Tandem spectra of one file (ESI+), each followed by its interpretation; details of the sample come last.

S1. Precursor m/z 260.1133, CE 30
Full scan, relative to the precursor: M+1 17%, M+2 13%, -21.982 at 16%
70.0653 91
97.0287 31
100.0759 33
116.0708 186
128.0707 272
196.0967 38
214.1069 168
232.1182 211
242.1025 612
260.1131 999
Composition C11H18NO6+; not identified further. RT 493 s.
Assigned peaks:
- 70.0653 C4H8N+ (loss of C7H10O6)
- 97.0287 C5H5O2+ (loss of C6H13NO4)
- 100.0759 C5H10NO+ (loss of C6H8O5)
- 116.0708 C5H10NO2+ (loss of C6H8O4)
- 128.0707 C6H10NO2+ (loss of C5H8O4)
- 196.0967 C10H14NO3+ (loss of CH2O2 + H2O)
- 214.1069 C10H16NO4+ (loss of CH2O2)
- 232.1182 C10H18NO5+ (loss of CO)
- 242.1025 C11H16NO5+ (loss of H2O)
- 260.1131 C11H18NO6+ precursor

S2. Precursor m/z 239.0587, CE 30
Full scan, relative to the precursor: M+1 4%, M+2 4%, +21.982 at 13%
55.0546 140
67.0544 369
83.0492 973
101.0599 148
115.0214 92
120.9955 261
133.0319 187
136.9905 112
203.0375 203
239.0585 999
C8H15O6S+; most likely C8H14O6S as [M+H]+. No structure assigned. RT 492 s.
Assigned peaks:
- 55.0546 C4H7+ (loss of C4H8O6S)
- 67.0544 C5H7+ (loss of C3H8O6S)
- 83.0492 C5H7O+ (loss of C3H8O5S)
- 101.0599 C5H9O2+ (loss of C3H6O4S)
- 115.0214 C5H7OS+ (loss of C3H8O5)
- 120.9955 C3H5O3S+ (loss of C5H10O3)
- 133.0319 C5H9O2S+ (loss of C3H6O4)
- 136.9905 C3H5O4S+ (loss of C5H10O2)
- 203.0375 C8H11O4S+ (loss of 2 H2O)
- 239.0585 C8H15O6S+ precursor

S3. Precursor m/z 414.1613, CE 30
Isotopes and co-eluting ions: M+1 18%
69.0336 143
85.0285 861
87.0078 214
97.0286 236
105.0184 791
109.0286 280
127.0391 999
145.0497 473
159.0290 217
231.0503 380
C15H28NO12+; most likely C15H24O12 as [M+NH4]+. No structure assigned. RT 489 s.
Assigned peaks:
- 69.0336 C4H5O+
- 85.0285 C4H5O2+
- 87.0078 C3H3O3+
- 97.0286 C5H5O2+
- 105.0184 C3H5O4+
- 109.0286 C6H5O2+
- 127.0391 C6H7O3+
- 145.0497 C6H9O4+
- 159.0290 C6H7O5+

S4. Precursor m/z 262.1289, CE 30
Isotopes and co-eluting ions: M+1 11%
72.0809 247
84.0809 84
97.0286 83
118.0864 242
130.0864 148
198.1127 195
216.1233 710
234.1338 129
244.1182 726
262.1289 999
Composition C11H20NO6+; not identified further. RT 482 s.
Assigned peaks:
- 72.0809 C4H10N+ (loss of C7H10O6)
- 84.0809 C5H10N+ (loss of C6H10O6)
- 97.0286 C5H5O2+ (loss of C6H15NO4)
- 118.0864 C5H12NO2+ (loss of C6H8O4)
- 130.0864 C6H12NO2+ (loss of C5H8O4)
- 198.1127 C10H16NO3+ (loss of CH2O2 + H2O)
- 216.1233 C10H18NO4+ (loss of CH2O2)
- 234.1338 C10H20NO5+ (loss of CO)
- 244.1182 C11H18NO5+ (loss of H2O)
- 262.1289 C11H20NO6+ precursor

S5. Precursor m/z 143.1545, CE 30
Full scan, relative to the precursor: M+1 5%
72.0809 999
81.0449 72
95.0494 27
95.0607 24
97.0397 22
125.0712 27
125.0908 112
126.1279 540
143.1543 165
Composition C8H19N2+; not identified further. RT 501 s.
Assigned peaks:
- 72.0809 C4H10N+ (loss of C4H9N)
- 126.1279 C8H16N+ (loss of NH3)
- 143.1543 C8H19N2+ precursor

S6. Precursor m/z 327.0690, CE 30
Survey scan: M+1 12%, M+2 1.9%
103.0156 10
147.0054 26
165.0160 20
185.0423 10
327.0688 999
C12H16NaO9+; most likely C12H16O9 as [M+Na]+. No structure assigned. RT 479 s.
Candidates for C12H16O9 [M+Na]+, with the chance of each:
- O=C(O)c1ccc(COC2OC(CO)C(O)C(O)C2O)o1 (in silico) 0.10
- O=c1ccoc(CO)c1OC1OC(CO)C(O)C(O)C1O 0.04
- O=c1ccoc(COC2OC(CO)C(O)C(O)C2O)c1O (in silico) 0.04
- none of these 0.82
Assigned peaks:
- 103.0156 C5H4NaO+
- 147.0054 C6H4NaO3+ (loss of C6H12O6)
- 165.0160 C6H6NaO4+ (loss of C6H10O5)
- 185.0423 C6H10NaO5+ (loss of C6H6O4)
- 327.0688 C12H16NaO9+ precursor

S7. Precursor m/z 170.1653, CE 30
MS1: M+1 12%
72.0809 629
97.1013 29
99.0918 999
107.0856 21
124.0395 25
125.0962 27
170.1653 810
C9H20N3+; most likely C9H19N3 as [M+H]+. No structure assigned. RT 495 s.
Assigned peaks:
- 72.0809 C4H10N+ (loss of C5H10N2)
- 99.0918 C5H11N2+ (loss of C4H9N)
- 170.1653 C9H20N3+ precursor

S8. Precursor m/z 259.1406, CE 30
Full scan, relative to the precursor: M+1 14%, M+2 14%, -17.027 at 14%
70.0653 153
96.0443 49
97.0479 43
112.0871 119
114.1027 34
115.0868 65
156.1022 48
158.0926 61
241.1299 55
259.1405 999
C10H19N4O4+; most likely C10H18N4O4 as [M+H]+. No structure assigned. RT 481 s.
Candidates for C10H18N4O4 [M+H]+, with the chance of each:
- CC(=O)CC(=O)NC(CCCNC(=N)N)C(=O)O (in silico) 0.07
- CCC(=O)C(=O)NC(CCCNC(=N)N)C(=O)O (in silico) 0.04
- none of these 0.89
Assigned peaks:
- 70.0653 C4H8N+ (loss of C6H11N3O4)
- 96.0443 C5H6NO+ (loss of C5H13N3O3)
- 112.0871 C5H10N3+ (loss of C5H9NO4)
- 114.1027 C5H12N3+ (loss of C5H7NO4)
- 115.0868 C5H11N2O+ (loss of C5H8N2O3)
- 156.1022 C8H14NO2+ (loss of C2H5N3O2)
- 158.0926 C6H12N3O2+ (loss of C4H7NO2)
- 241.1299 C10H17N4O3+ (loss of H2O)
- 259.1405 C10H19N4O4+ precursor

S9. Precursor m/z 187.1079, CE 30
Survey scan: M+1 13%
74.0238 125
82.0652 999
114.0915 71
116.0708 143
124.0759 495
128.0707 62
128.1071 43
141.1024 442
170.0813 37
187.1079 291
Composition C8H15N2O3+; not identified further. Likely class: Carboxylic acids and derivatives. RT 489 s.
Assigned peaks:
- 74.0238 C2H4NO2+ (loss of C6H11NO)
- 82.0652 C5H8N+ (loss of C3H7NO3)
- 114.0915 C6H12NO+ (loss of C2H3NO2)
- 116.0708 C5H10NO2+ (loss of C3H5NO)
- 124.0759 C7H10NO+ (loss of CH5NO2)
- 128.0707 C6H10NO2+ (loss of C2H5NO)
- 128.1071 C7H14NO+ (loss of CHNO2)
- 141.1024 C7H13N2O+ (loss of CH2O2)
- 187.1079 C8H15N2O3+ precursor

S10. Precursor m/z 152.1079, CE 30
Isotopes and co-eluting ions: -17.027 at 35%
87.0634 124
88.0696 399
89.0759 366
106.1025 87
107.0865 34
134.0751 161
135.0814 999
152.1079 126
Unassigned. RT 509 s.

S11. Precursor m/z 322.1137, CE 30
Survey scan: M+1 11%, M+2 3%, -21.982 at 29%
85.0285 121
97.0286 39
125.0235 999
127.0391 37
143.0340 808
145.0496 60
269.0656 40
Composition C12H20NO9+; not identified further. RT 479 s.
Assigned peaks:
- 85.0285 C4H5O2+
- 125.0235 C6H5O3+ (loss of C6H15NO6)
- 143.0340 C6H7O4+ (loss of C6H13NO5)
- 145.0496 C6H9O4+ (loss of C6H11NO5)
- 269.0656 C12H13O7+ (loss of 2 H2O + NH3)

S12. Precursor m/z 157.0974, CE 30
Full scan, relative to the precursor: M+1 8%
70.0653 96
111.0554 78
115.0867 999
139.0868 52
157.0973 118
Composition C7H13N2O2+; not identified further. RT 496 s.
Assigned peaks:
- 70.0653 C4H8N+ (loss of C3H5NO2)
- 111.0554 C5H7N2O+ (loss of C2H6O)
- 115.0867 C5H11N2O+ (loss of C2H2O)
- 139.0868 C7H11N2O+ (loss of H2O)
- 157.0973 C7H13N2O2+ precursor

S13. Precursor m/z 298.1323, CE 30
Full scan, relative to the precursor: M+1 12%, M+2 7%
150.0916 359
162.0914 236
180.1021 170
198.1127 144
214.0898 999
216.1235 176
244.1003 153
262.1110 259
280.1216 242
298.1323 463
C11H24NO6S+; most likely C11H23NO6S as [M+H]+. No structure assigned. RT 502 s.
Assigned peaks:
- 150.0916 C9H12NO+ (loss of C2H12O5S)
- 162.0914 C10H12NO+ (loss of CH12O5S)
- 180.1021 C10H14NO2+ (loss of CH10O4S)
- 198.1127 C10H16NO3+ (loss of CH8O3S)
- 214.0898 C10H16NO2S+ (loss of CH8O4)
- 216.1235 C10H18NO4+ (loss of CH6O2S)
- 244.1003 C11H18NO3S+ (loss of 3 H2O)
- 262.1110 C11H20NO4S+ (loss of 2 H2O)
- 280.1216 C11H22NO5S+ (loss of H2O)
- 298.1323 C11H24NO6S+ precursor

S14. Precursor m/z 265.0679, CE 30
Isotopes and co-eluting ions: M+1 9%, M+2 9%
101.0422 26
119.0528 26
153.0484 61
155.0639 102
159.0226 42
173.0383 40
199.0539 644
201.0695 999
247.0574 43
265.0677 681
C9H17N2O3S2+; most likely C9H16N2O3S2 as [M+H]+. No structure assigned. RT 480 s.
Candidates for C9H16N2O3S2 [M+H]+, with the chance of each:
- C[S+]([O-])CCCCNC1=NC(C(=O)O)CS1 (in silico) 0.16
- none of these 0.84
Assigned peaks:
- 153.0484 C7H9N2S+ (loss of C2H8O3S)
- 155.0639 C7H11N2S+ (loss of C2H6O3S)
- 159.0226 C5H7N2O2S+ (loss of C4H10OS)
- 173.0383 C6H9N2O2S+ (loss of C3H8OS)
- 199.0539 C8H11N2O2S+ (loss of CH6OS)
- 201.0695 C8H13N2O2S+ (loss of CH4OS)
- 247.0574 C9H15N2O2S2+ (loss of H2O)
- 265.0677 C9H17N2O3S2+ precursor

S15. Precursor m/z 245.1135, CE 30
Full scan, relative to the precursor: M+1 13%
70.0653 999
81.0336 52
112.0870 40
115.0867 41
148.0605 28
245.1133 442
Composition C10H17N2O5+; not identified further. Likely class: Carboxylic acids and derivatives. RT 503 s.
Assigned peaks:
- 70.0653 C4H8N+ (loss of C6H9NO5)
- 81.0336 C5H5O+ (loss of C5H12N2O4)
- 115.0867 C5H11N2O+ (loss of C5H6O4)
- 245.1133 C10H17N2O5+ precursor

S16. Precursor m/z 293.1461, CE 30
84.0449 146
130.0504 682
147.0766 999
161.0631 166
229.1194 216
Composition C10H21N4O6+; not identified further. Likely class: Carboxylic acids and derivatives. RT 510 s.
Assigned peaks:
- 84.0449 C4H6NO+
- 130.0504 C5H8NO3+ (loss of C5H13N3O3)
- 147.0766 C5H11N2O3+ (loss of C5H10N2O3)

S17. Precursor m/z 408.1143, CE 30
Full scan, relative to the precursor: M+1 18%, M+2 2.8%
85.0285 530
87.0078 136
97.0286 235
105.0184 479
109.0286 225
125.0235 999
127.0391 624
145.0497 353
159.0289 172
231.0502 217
Composition C15H22NO12+; not identified further. RT 501 s.
Assigned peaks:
- 85.0285 C4H5O2+
- 87.0078 C3H3O3+
- 97.0286 C5H5O2+
- 105.0184 C3H5O4+
- 109.0286 C6H5O2+
- 125.0235 C6H5O3+
- 127.0391 C6H7O3+
- 145.0497 C6H9O4+
- 159.0289 C6H7O5+
- 231.0502 C9H11O7+ (loss of C6H11NO5)

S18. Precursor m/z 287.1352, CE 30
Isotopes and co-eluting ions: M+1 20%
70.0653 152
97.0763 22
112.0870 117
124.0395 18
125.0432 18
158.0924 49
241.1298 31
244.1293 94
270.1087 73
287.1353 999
C11H19N4O5+; most likely C11H18N4O5 as [M+H]+. No structure assigned. Likely class: Carboxylic acids and derivatives. RT 495 s.
Assigned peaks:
- 70.0653 C4H8N+
- 97.0763 C5H9N2+ (loss of C6H10N2O5)
- 112.0870 C5H10N3+ (loss of C6H9NO5)
- 124.0395 C6H6NO2+ (loss of C5H13N3O3)
- 158.0924 C6H12N3O2+ (loss of C5H7NO3)
- 241.1298 C10H17N4O3+ (loss of CH2O2)
- 244.1293 C10H18N3O4+ (loss of HNCO)
- 270.1087 C11H16N3O5+ (loss of NH3)
- 287.1353 C11H19N4O5+ precursor

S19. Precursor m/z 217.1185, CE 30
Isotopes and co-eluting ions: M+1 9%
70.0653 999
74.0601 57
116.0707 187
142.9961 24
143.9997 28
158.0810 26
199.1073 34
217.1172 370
C9H17N2O4+; most likely C9H16N2O4 as [M+H]+. No structure assigned. Likely class: Carboxylic acids and derivatives. RT 488 s.
Candidates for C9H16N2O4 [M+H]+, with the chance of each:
- prolylthreonine, CC(O)C(NC(=O)C1CCCN1)C(=O)O 0.47
- H-thr-pro-oh, CC(O)C(N)C(=O)N1CCCC1C(=O)O 0.04
- none of these 0.49
Assigned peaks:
- 70.0653 C4H8N+ (loss of C5H9NO4)
- 74.0601 C3H8NO+ (loss of C6H9NO3)
- 116.0707 C5H10NO2+ (loss of C4H7NO2)
- 217.1172 C9H17N2O4+ precursor

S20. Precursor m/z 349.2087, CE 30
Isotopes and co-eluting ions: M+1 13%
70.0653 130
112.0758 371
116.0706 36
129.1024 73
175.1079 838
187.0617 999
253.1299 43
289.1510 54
Composition C14H29N4O6+; not identified further. RT 488 s.
Assigned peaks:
- 70.0653 C4H8N+
- 112.0758 C6H10NO+
- 129.1024 C6H13N2O+
- 175.1079 C7H15N2O3+ (loss of C7H14N2O3)
- 187.0617 C9H7N4O+ (loss of C5H22O5)
- 253.1299 C11H17N4O3+ (loss of C3H12O3)
- 289.1510 C11H21N4O5+ (loss of C3H8O)

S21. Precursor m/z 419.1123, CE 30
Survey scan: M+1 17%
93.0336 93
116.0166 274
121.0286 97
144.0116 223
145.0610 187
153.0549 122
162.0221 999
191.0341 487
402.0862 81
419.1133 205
Formula C16H22N2O9S ([M+H]+), rings plus double bonds: 7. No structure assigned. RT 481 s.
Assigned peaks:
- 93.0336 C6H5O+
- 116.0166 C4H6NOS+
- 121.0286 C7H5O2+
- 144.0116 C5H6NO2S+
- 145.0610 C5H9N2O3+
- 153.0549 C8H9O3+
- 162.0221 C5H8NO3S+
- 191.0341 C10H7O4+
- 402.0862 C16H20NO9S+ (loss of NH3)
- 419.1133 C16H23N2O9S+ precursor

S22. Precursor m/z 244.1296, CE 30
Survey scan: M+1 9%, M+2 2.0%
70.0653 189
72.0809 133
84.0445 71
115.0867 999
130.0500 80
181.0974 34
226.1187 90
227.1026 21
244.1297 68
C10H18N3O4+; most likely C10H17N3O4 as [M+H]+. No structure assigned. RT 504 s.
Candidates, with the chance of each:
- NC(CCC(=O)NC1CCCNC1=O)C(=O)O as [M+H]+ (in silico) 0.14
- Prolyl-Gamma-glutamate, NC(CCC(=O)NC(=O)C1CCCN1)C(=O)O as [M+H]+ 0.08
- N5-((S)-4-Amino-1-carboxybutyl)-glutamine, NCCCC(NC(=O)CCC(N)C(=O)O)C(=O)O as [M+H-H2O]+ 0.03
- none of these 0.75
Assigned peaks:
- 70.0653 C4H8N+ (loss of C6H10N2O4)
- 72.0809 C4H10N+ (loss of C6H8N2O4)
- 84.0445 C4H6NO+ (loss of C6H12N2O3)
- 115.0867 C5H11N2O+ (loss of C5H7NO3)
- 130.0500 C5H8NO3+ (loss of C5H10N2O)
- 226.1187 C10H16N3O3+ (loss of H2O)
- 244.1297 C10H18N3O4+ precursor

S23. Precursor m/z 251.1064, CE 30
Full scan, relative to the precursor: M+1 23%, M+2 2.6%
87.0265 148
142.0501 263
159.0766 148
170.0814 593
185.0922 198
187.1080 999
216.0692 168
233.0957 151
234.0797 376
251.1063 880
C9H19N2O4S+; most likely C9H18N2O4S as [M+H]+. No structure assigned. RT 498 s.
Assigned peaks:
- 87.0265 C4H7S+ (loss of C5H12N2O4)
- 142.0501 C6H8NO3+ (loss of C3H11NOS)
- 159.0766 C6H11N2O3+ (loss of C3H8OS)
- 170.0814 C8H12NO3+ (loss of CH7NOS)
- 185.0922 C8H13N2O3+ (loss of CH6OS)
- 187.1080 C8H15N2O3+ (loss of CH4OS)
- 216.0692 C9H14NO3S+ (loss of H2O + NH3)
- 233.0957 C9H17N2O3S+ (loss of H2O)
- 234.0797 C9H16NO4S+ (loss of NH3)
- 251.1063 C9H19N2O4S+ precursor

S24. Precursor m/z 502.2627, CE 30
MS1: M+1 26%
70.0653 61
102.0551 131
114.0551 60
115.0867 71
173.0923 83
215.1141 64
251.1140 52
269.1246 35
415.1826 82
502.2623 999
C20H36N7O8+; most likely C20H35N7O8 as [M+H]+. No structure assigned. RT 493 s.
Assigned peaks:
- 70.0653 C4H8N+
- 102.0551 C4H8NO2+
- 114.0551 C5H8NO2+
- 115.0867 C5H11N2O+
- 173.0923 C7H13N2O3+
- 215.1141 C8H15N4O3+
- 251.1140 C11H15N4O3+
- 269.1246 C11H17N4O4+
- 415.1826 C17H27N4O8+ (loss of C3H9N3)
- 502.2623 C20H36N7O8+ precursor

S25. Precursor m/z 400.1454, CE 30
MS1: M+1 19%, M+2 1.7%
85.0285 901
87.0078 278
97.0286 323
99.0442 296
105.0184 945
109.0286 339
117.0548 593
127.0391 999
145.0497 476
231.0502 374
C14H26NO12+; most likely C14H22O12 as [M+NH4]+. No structure assigned. RT 503 s.
Assigned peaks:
- 85.0285 C4H5O2+
- 87.0078 C3H3O3+
- 97.0286 C5H5O2+
- 99.0442 C5H7O2+
- 105.0184 C3H5O4+
- 109.0286 C6H5O2+
- 117.0548 C5H9O3+
- 127.0391 C6H7O3+
- 145.0497 C6H9O4+

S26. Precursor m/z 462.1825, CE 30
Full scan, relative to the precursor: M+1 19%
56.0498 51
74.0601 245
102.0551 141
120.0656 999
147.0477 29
Precursor ion composition C16H32NO14+; no structure assigned. RT 499 s.

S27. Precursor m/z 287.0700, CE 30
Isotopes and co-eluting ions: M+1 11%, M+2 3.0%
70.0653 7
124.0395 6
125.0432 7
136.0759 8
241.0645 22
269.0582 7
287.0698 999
Composition C11H15N2O5S+; not identified further. RT 487 s.
Assigned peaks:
- 70.0653 C4H8N+
- 124.0395 C6H6NO2+ (loss of C5H9NO3S)
- 136.0759 C8H10NO+ (loss of C3H5NO4S)
- 241.0645 C10H13N2O3S+ (loss of CH2O2)
- 287.0698 C11H15N2O5S+ precursor

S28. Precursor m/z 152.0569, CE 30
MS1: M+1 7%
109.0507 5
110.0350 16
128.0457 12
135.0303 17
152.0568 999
Composition C5H6N5O+; not identified further. Likely class: Imidazopyrimidines. RT 497 s.
Assigned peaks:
- 109.0507 C4H5N4+ (loss of HNCO)
- 110.0350 C4H4N3O+ (loss of CH2N2)
- 135.0303 C5H3N4O+ (loss of NH3)
- 152.0568 C5H6N5O+ precursor

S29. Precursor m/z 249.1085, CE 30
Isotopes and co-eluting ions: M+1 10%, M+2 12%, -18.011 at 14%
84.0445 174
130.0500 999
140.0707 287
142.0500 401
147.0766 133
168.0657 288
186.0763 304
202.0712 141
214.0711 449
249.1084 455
C9H17N2O6+; most likely C9H16N2O6 as [M+H]+. No structure assigned. Likely class: Carboxylic acids and derivatives. RT 503 s.
Assigned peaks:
- 84.0445 C4H6NO+ (loss of C5H11NO5)
- 130.0500 C5H8NO3+ (loss of C4H9NO3)
- 140.0707 C7H10NO2+ (loss of C2H7NO4)
- 142.0500 C6H8NO3+ (loss of C3H9NO3)
- 147.0766 C5H11N2O3+ (loss of C4H6O3)
- 168.0657 C8H10NO3+ (loss of CH7NO3)
- 186.0763 C8H12NO4+ (loss of CH5NO2)
- 202.0712 C8H12NO5+ (loss of CH5NO)
- 214.0711 C9H12NO5+ (loss of H2O + NH3)
- 249.1084 C9H17N2O6+ precursor

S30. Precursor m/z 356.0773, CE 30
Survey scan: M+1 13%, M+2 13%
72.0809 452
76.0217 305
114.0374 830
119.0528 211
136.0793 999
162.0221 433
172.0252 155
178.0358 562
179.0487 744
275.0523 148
C11H22N3O4S3+; most likely C11H21N3O4S3 as [M+H]+. No structure assigned. Likely class: Carboxylic acids and derivatives. RT 485 s.
Candidates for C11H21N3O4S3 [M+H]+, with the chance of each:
- Sulforaphane-cysteine-glycine, C[S+]([O-])CCCCN=C(S)SCC(N)C(=O)NCC(=O)O 0.44
- none of these 0.56
Assigned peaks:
- 72.0809 C4H10N+
- 76.0217 C2H6NS+
- 114.0374 C5H8NS+
- 119.0528 C5H11OS+
- 136.0793 C5H14NOS+
- 162.0221 C5H8NO3S+ (loss of C6H14N2OS2)
- 172.0252 C7H10NS2+ (loss of C4H12N2O4S)
- 178.0358 C6H12NOS2+ (loss of C5H10N2O3S)
- 179.0487 C5H11N2O3S+ (loss of C6H11NOS2)
- 275.0523 C10H15N2O3S2+ (loss of CH7NOS)

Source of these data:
Organism: Arabidopsis thaliana
Acquired on: Thermo Q Exactive HF hybrid Orbitrap
Method: HILIC amide, positive mode
Material: plant tissue
Study: Arabidopsis Nit1 knockout metabolomics
